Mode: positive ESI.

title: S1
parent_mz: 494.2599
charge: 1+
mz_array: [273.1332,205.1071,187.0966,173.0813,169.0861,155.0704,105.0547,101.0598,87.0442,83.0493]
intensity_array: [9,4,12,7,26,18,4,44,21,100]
ion: ["C13H21O6+","C9H17O5+","C9H15O4+","C8H13O4+","C9H13O3+","C8H11O3+","C4H9O3+","C5H9O2+","C4H7O2+","C5H7O+"]
Annotation: Ion C22H40NO11+, likely [M+NH4]+ of C22H36O11; structure open. Class: Carboxylic acids and derivatives. RT = 8.5 min

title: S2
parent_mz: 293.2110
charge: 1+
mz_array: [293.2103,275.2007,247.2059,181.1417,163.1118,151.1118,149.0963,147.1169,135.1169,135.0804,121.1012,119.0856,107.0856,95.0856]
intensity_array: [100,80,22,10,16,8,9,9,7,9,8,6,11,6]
ion: ["C18H29O3+ (precursor)","C18H27O2+ loss of H2O","C17H27O+ loss of CH2O2",null,"C11H15O+","C10H15O+","C10H13O+","C11H15+","C10H15+","C9H11O+","C9H13+","C9H11+","C8H11+","C7H11+"]
Annotation: Ion formula C18H29O3+; adduct and structure open. RT = 8.6 min

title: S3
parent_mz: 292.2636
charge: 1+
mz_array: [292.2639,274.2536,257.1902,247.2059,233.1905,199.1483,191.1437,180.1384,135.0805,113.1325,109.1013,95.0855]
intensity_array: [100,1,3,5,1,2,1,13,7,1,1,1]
ion: ["C19H34NO+ (precursor)","C19H32N+ loss of H2O",null,"C17H27O+ loss of C2H7N","C16H25O+ loss of C3H9N",null,"C13H19O+","C11H18NO+","C9H11O+","C8H17+","C8H13+","C7H11+"]
Annotation: Ion C19H34NO+, likely [M+H]+ of C19H33NO; structure open. Class: Benzene and substituted derivatives. RT = 8.6 min

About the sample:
Source given for the study: environmental samples
Instrument: Q Exactive
Study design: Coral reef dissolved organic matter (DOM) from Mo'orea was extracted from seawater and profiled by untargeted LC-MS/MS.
Method: Q Exactive LC-MS/MS, PPL extract
Material: seawater DOM (PPL extract)
Setting: coral reef, Mo'orea
Data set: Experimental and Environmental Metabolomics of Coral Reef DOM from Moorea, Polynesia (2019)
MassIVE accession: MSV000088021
